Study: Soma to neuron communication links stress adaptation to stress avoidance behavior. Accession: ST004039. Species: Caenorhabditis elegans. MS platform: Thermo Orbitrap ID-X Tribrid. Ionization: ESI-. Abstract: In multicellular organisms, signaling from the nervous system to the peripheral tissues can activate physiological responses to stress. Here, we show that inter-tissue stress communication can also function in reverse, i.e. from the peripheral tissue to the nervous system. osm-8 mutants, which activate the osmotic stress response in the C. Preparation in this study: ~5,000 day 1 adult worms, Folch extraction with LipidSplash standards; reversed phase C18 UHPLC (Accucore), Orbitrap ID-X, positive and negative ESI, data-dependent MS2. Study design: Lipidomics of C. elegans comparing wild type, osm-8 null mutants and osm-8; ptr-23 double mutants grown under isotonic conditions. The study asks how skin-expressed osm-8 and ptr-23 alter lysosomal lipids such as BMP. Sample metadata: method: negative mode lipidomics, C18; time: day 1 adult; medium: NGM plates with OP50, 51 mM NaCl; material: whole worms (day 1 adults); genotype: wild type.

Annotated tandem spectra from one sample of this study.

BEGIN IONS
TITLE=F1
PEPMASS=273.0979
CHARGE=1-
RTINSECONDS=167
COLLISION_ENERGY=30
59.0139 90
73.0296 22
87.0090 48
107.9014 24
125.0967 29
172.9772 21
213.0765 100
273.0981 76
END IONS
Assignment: Composition C12H17O7-; not identified further. Confidence 0.99.
Peak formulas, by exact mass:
  59.0139 C2H3O2-
  73.0296 C3H5O2-
  87.0090 C3H3O3- (loss of C9H14O4)
  125.0967 C8H13O- (loss of C4H4O6)
  213.0765 C10H13O5- (loss of C2H4O2)
  273.0981 precursor

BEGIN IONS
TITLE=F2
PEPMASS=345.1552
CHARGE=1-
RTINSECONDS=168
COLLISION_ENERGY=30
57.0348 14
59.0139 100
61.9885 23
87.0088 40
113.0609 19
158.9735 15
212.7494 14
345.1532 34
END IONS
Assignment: Composition C16H25O8-; not identified further. Confidence 0.97.
Peak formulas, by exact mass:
  57.0348 C3H5O-
  59.0139 C2H3O2-
  87.0088 C3H3O3-
  113.0609 C6H9O2-
  345.1532 precursor

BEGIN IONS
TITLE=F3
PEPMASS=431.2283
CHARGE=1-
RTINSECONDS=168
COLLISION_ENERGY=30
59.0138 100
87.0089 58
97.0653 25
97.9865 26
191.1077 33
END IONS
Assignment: Composition C21H35O9-; not identified further. Confidence 0.90.
Peak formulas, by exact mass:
  59.0138 C2H3O2-
  87.0089 C3H3O3-
  97.0653 C6H9O-
  191.1077 C12H15O2-

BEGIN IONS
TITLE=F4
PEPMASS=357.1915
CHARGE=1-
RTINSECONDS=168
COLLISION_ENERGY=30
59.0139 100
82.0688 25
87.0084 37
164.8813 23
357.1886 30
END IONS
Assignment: Composition C18H29O7-; not identified further. Confidence 0.92.
Peak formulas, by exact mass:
  59.0139 C2H3O2-
  87.0084 C3H3O3-
  357.1886 precursor

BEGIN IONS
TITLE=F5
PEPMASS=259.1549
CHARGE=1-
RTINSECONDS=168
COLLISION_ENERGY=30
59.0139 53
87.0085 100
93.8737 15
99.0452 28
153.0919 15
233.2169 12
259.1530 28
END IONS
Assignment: Composition C13H23O5-; not identified further. Confidence 1.00.
Peak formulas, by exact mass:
  59.0139 C2H3O2-
  87.0085 C3H3O3- (loss of C10H20O2)
  99.0452 C5H7O2- (loss of C8H16O3)
  153.0919 C9H13O2- (loss of C4H10O3)
  259.1530 precursor

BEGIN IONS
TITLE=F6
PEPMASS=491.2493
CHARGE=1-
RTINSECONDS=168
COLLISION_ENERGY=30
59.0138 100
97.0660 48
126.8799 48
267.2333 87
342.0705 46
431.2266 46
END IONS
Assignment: Composition C23H39O11-; not identified further. Another ion of the same compound would help confirm this. Confidence 0.90.
Peak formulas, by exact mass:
  59.0138 C2H3O2-
  97.0660 C6H9O-
  267.2333 C17H31O2-

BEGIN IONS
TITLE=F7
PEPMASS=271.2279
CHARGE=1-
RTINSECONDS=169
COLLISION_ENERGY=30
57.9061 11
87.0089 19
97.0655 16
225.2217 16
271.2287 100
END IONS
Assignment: Composition C16H31O3-; not identified further. Likely class: Fatty Acyls. Confidence 0.93.
Peak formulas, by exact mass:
  87.0089 C3H3O3- (loss of C13H28)
  97.0655 C6H9O- (loss of C10H22O2)
  225.2217 C15H29O- (loss of CH2O2)
  271.2287 precursor

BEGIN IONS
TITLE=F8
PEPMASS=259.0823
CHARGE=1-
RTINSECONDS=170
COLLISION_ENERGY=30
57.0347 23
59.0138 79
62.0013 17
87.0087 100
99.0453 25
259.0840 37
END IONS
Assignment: Composition C11H15O7-; not identified further. Confidence 0.99.
Peak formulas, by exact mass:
  57.0347 C3H5O-
  59.0138 C2H3O2-
  87.0087 C3H3O3- (loss of C8H12O4)
  99.0453 C5H7O2- (loss of C6H8O5)
  259.0840 precursor

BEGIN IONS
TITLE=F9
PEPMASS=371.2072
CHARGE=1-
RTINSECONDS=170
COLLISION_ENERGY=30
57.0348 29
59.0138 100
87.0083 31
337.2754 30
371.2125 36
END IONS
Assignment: Composition C19H31O7-; not identified further. Confidence 0.91.
Peak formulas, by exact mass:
  57.0348 C3H5O-
  59.0138 C2H3O2-
  87.0083 C3H3O3-

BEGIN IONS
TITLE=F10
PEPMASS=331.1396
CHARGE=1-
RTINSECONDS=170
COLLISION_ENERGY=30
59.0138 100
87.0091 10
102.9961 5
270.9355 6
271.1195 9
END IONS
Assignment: Composition C15H23O8-; not identified further. Confidence 0.99.
Peak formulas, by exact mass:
  59.0138 C2H3O2-
  87.0091 C3H3O3-
  271.1195 C13H19O6- (loss of C2H4O2)

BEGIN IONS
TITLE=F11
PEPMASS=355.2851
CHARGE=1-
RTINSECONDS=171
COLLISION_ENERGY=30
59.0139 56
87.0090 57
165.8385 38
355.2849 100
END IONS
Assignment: Composition C21H39O4-; not identified further. Confidence 0.95.
Peak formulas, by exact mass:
  59.0139 C2H3O2-
  87.0090 C3H3O3-
  355.2849 precursor

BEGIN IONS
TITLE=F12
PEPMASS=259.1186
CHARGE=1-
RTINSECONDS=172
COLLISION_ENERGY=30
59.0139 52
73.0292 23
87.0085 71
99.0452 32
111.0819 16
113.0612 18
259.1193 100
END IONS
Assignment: Composition C12H19O6-; not identified further. Confidence 1.00.
Peak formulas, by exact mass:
  59.0139 C2H3O2-
  73.0292 C3H5O2- (loss of C9H14O4)
  87.0085 C3H3O3- (loss of C9H16O3)
  99.0452 C5H7O2- (loss of C7H12O4)
  111.0819 C7H11O- (loss of C5H8O5)
  113.0612 C6H9O2- (loss of C6H10O4)
  259.1193 precursor
